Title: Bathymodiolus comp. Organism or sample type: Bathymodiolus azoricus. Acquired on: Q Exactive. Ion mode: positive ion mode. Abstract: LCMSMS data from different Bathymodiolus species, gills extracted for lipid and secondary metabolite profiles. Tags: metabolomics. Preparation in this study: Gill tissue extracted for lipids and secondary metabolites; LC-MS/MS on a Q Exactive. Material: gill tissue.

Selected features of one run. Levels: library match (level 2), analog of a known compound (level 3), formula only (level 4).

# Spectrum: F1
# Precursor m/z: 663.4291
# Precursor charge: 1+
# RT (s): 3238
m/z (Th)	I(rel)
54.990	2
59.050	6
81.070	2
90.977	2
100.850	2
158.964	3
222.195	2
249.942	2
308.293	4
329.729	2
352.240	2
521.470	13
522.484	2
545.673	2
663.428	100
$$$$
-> Not annotated.

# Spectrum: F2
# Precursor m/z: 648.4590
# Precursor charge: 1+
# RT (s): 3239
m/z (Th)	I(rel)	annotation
57.071	23	C4H9+
59.050	9	C3H7O+
67.055	8	C5H7+
69.071	6	C5H9+
71.086	16	C5H11+
81.070	26	C6H9+
83.086	6	C6H11+
85.102	8	C6H13+
89.060	5
90.977	6
95.086	34	C7H11+
97.102	16	C7H13+
109.102	19	C8H13+
111.117	6	C8H15+
121.101	20	C9H13+
123.117	16	C9H15+
135.117	8	C10H15+
197.190	17	C13H25O+
237.221	9	C16H29O+
240.232	4	C15H30NO+
383.072	4
507.439	100
508.443	15
$$$$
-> PE 29:1, C34H66NO8P, [M+H]+; phosphatidylethanolamine by its class-specific fragments.

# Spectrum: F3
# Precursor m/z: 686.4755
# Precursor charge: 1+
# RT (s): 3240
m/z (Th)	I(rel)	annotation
55.055	5	C4H7+
59.050	17	C3H7O+
67.055	17	C5H7+
69.071	12	C5H9+
81.070	31	C6H9+
83.086	12	C6H11+
90.977	5
93.070	7	C7H9+
95.086	41	C7H11+
97.101	17	C7H13+
107.086	5	C8H11+
109.101	19	C8H13+
121.101	19	C9H13+
123.117	20	C9H15+
135.117	20	C10H15+
237.222	13	C16H29O+
310.273	12
545.456	100	C35H61O4+
546.479	27
$$$$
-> phosphatidylethanolamine; PE 32:3; C37H68NO8P; [M+H]+.

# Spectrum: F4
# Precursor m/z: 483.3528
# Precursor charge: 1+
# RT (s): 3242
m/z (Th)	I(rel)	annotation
57.034	7	C3H5O+
59.050	100	C3H7O+
89.060	7
90.977	8
101.060	20
115.076	4	C6H11O2+
117.091	26	C6H13O2+
133.086	5
311.258	9
$$$$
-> C24H50O9, [M+H]+: PPG (8) or an isomer (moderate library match). CC(O)COC(C)COC(C)COC(C)COC(C)COC(C)COC(C)COC(C)CO. Compound class: Organooxygen compounds.

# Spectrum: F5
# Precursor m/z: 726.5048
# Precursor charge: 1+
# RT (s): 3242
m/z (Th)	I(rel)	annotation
86.097	29	C5H12N+
95.086	7	C7H11+
146.982	100	C2H5NaO4P+
521.456	34
543.440	34	C33H60NaO4+
544.441	6
$$$$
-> Lipid PC 30:1 (C38H74NO8P, [M+Na]+); chains and positions are not fixed. (p = 0.98)

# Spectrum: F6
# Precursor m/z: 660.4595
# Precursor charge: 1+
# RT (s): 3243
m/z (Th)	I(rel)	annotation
59.050	17	C3H7O+
67.055	5	C5H7+
69.070	15	C5H9+
81.070	25	C6H9+
83.086	21	C6H11+
85.102	5	C6H13+
87.044	4	C4H7O2+
90.977	7
95.086	20	C7H11+
97.101	17	C7H13+
107.086	4	C8H11+
109.101	23	C8H13+
111.117	4	C8H15+
121.101	21	C9H13+
123.117	6	C9H15+
133.087	4
135.117	19	C10H15+
191.179	6	C14H23+
209.190	7	C14H25O+
237.221	7	C16H29O+
262.255	5
308.295	13	C20H38NO+
311.259	5	C19H35O3+
498.469	7	C34H60NO+
499.476	4
516.479	14	C34H62NO2+
519.441	100	C33H59O4+
520.472	24
534.486	6
$$$$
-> Fragments are those of a phosphatidylethanolamine. Mass fits PE 30:2, C35H66NO8P, as [M+H]+. Only the total of carbons and double bonds is known.

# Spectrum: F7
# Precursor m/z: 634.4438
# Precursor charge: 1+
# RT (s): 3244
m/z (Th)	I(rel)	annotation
57.071	20	C4H9+
59.050	17	C3H7O+
67.055	4	C5H7+
69.071	6	C5H9+
71.086	17	C5H11+
81.071	24	C6H9+
83.086	20	C6H11+
85.102	10	C6H13+
89.060	6
90.977	17
95.086	31	C7H11+
97.102	16	C7H13+
109.101	22	C8H13+
111.117	5	C8H15+
121.101	6	C9H13+
123.117	11	C9H15+
135.117	12	C10H15+
137.132	4	C10H17+
183.174	25
237.221	13	C16H29O+
309.204	10
364.779	5
493.425	100	C31H57O4+
494.427	7
$$$$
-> Lipid: PE 28:1 (C33H64NO8P, [M+H]+). Only the total of carbons and double bonds is known.

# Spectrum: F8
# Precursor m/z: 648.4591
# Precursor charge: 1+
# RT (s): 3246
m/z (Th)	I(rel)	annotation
57.071	17	C4H9+
59.050	6	C3H7O+
66.880	35
67.055	7	C5H7+
69.070	5	C5H9+
71.086	15	C5H11+
81.070	17	C6H9+
83.086	15	C6H11+
85.102	9	C6H13+
95.086	21	C7H11+
97.102	8	C7H13+
109.101	19	C8H13+
121.102	15	C9H13+
135.117	7	C10H15+
174.842	4
197.190	20	C13H25O+
237.222	16	C16H29O+
364.777	4
366.778	4
507.442	100	C32H59O4+
508.446	16
$$$$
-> [M+H]+ of PE 29:1, C34H66NO8P (rule-based lipid annotation).

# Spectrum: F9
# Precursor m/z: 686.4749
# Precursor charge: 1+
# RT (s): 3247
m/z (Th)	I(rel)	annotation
55.055	6	C4H7+
57.071	5	C4H9+
59.050	11	C3H7O+
66.981	23
67.055	18	C5H7+
69.070	24	C5H9+
81.070	37	C6H9+
83.086	21	C6H11+
93.070	9	C7H9+
95.086	47	C7H11+
97.101	18	C7H13+
107.086	10	C8H11+
109.101	25	C8H13+
111.117	5	C8H15+
121.101	22	C9H13+
123.117	17	C9H15+
135.118	20	C10H15+
149.132	10	C11H17+
219.211	4	C16H27+
235.206	9	C16H27O+
237.221	19
278.248	6	C18H32NO+
310.274	5	C19H36NO2+
545.457	100	C35H61O4+
546.478	27
$$$$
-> Fragments are those of a phosphatidylethanolamine. Mass fits PE 32:3, C37H68NO8P, as [M+H]+. Sum composition; the individual chains are not resolved.

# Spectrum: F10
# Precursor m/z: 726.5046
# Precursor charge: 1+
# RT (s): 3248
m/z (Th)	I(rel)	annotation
59.050	6	C3H7O+
81.070	6	C6H9+
86.097	28	C5H12N+
146.982	100	C2H5NaO4P+
521.457	32
543.439	34	C33H60NaO4+
544.440	6
$$$$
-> Lipid PC 30:1 (C38H74NO8P, [M+Na]+); chains and positions are not fixed. (p = 0.98)

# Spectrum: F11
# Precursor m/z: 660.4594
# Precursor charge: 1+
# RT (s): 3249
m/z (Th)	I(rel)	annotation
57.071	8	C4H9+
59.050	23	C3H7O+
67.055	16	C5H7+
69.071	7	C5H9+
71.086	14	C5H11+
81.070	24	C6H9+
83.086	29	C6H11+
85.102	5	C6H13+
89.060	7
90.977	8
95.086	35	C7H11+
97.102	8	C7H13+
107.086	5	C8H11+
109.101	15	C8H13+
111.117	8	C8H15+
121.101	19	C9H13+
123.117	7	C9H15+
135.117	20	C10H15+
137.132	5	C10H17+
149.132	6	C11H17+
191.179	7	C14H23+
209.189	7
237.222	14	C16H29O+
260.238	5	C18H30N+
284.261	5
308.294	16
353.351	4
498.466	14
516.475	8
517.481	4
519.440	100	C33H59O4+
520.474	24	C33H62NO3+
535.486	5
650.267	5
$$$$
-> Lipid: PE 30:2 (C35H66NO8P, [M+H]+). Only the total of carbons and double bonds is known.

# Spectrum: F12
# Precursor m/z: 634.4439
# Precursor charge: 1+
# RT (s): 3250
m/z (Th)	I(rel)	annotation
57.071	18	C4H9+
59.050	10	C3H7O+
67.055	11	C5H7+
69.070	4	C5H9+
71.086	15	C5H11+
81.070	20	C6H9+
83.086	16	C6H11+
85.102	6	C6H13+
89.060	6
90.977	14
95.086	30	C7H11+
97.102	10	C7H13+
109.101	22	C8H13+
121.102	10	C9H13+
123.117	11	C9H15+
135.117	5	C10H15+
183.174	23	C12H23O+
237.222	16	C16H29O+
309.205	5
493.424	100
494.427	10
$$$$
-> PE 28:1, C33H64NO8P, [M+H]+; phosphatidylethanolamine by its class-specific fragments.

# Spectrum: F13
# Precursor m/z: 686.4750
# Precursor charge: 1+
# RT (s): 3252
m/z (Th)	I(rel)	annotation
59.050	10	C3H7O+
67.055	16	C5H7+
69.070	13	C5H9+
81.070	36	C6H9+
83.086	15	C6H11+
93.070	9	C7H9+
95.086	44	C7H11+
97.102	20	C7H13+
107.086	9	C8H11+
109.101	22	C8H13+
121.101	16	C9H13+
123.117	13	C9H15+
135.117	22	C10H15+
137.133	11	C10H17+
149.133	8	C11H17+
219.211	8	C16H27+
235.206	10	C16H27O+
237.221	16	C16H29O+
278.248	8	C18H32NO+
545.456	100	C35H61O4+
546.467	22	C31H65NO4P+
$$$$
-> [M+H]+ of PE 32:3, C37H68NO8P (rule-based lipid annotation).

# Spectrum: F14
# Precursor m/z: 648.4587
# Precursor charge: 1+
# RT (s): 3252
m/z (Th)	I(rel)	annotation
57.070	16	C4H9+
59.050	8	C3H7O+
67.055	5	C5H7+
69.071	7	C5H9+
71.086	16	C5H11+
81.070	16	C6H9+
83.086	8	C6H11+
85.102	6	C6H13+
90.977	8
95.086	33	C7H11+
97.101	18	C7H13+
109.102	8	C8H13+
111.117	5	C8H15+
121.101	7	C9H13+
123.117	18	C9H15+
135.117	8	C10H15+
197.191	15	C13H25O+
219.210	5
237.221	18	C16H29O+
507.440	100	C32H59O4+
508.443	4
$$$$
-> Lipid: PE 29:1 (C34H66NO8P, [M+H]+).

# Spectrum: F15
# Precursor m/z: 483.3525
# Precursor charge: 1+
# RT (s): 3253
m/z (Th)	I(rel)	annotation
57.034	9	C3H5O+
59.050	100	C3H7O+
89.060	7
90.977	7
101.060	17
117.091	20	C6H13O2+
311.257	8
360.787	4
$$$$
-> Tentative: PPG (8) (C24H50O9, [M+H]+), CC(O)COC(C)COC(C)COC(C)COC(C)COC(C)COC(C)COC(C)CO, or a close isomer. Class: Organic oxygen compounds > Organooxygen compounds.

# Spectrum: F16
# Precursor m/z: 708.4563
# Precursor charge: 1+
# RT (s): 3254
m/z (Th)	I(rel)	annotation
59.050	10	C3H7O+
69.070	5	C5H9+
73.060	5
90.977	20
95.086	8	C7H11+
120.966	77
121.101	6	C9H13+
135.117	6	C10H15+
162.098	5
164.008	100	C2H8NNaO4P+
184.074	20
213.078	6
357.317	5	C25H41O+
545.457	52
546.458	7
567.437	56
568.453	10
689.751	6
708.459	27	C37H68NNaO8P+ precursor
$$$$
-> Ion formula C37H68NNaO8P+; adduct and structure open. Class: Glycerophospholipids. (p = 0.95)

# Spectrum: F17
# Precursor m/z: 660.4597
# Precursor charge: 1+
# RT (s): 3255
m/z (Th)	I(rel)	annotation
55.055	4	C4H7+
57.034	7	C3H5O+
57.071	6	C4H9+
59.050	25	C3H7O+
67.055	13	C5H7+
69.071	13	C5H9+
71.086	6	C5H11+
80.948	6
81.070	30	C6H9+
83.086	27	C6H11+
85.101	5	C6H13+
89.060	7
95.086	33	C7H11+
97.102	14	C7H13+
101.060	7	C5H9O2+
109.101	25	C8H13+
121.101	18	C9H13+
123.117	6	C9H15+
135.117	18	C10H15+
137.132	4	C10H17+
149.132	6
191.179	5	C14H23+
209.190	7	C14H25O+
237.222	15	C16H29O+
260.239	5	C18H30N+
261.240	4
262.252	5
284.259	5	C17H34NO2+
308.297	13	C20H38NO+
311.258	5	C19H35O3+
498.465	7
499.469	4
516.475	15
517.481	5
519.440	100
520.461	20
$$$$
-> Level 3: PE 30:2 | C35H66NO8P | [M+H]+.

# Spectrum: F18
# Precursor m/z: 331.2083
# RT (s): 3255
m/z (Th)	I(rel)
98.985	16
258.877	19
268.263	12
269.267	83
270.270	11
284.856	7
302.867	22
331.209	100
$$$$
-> Unassigned.
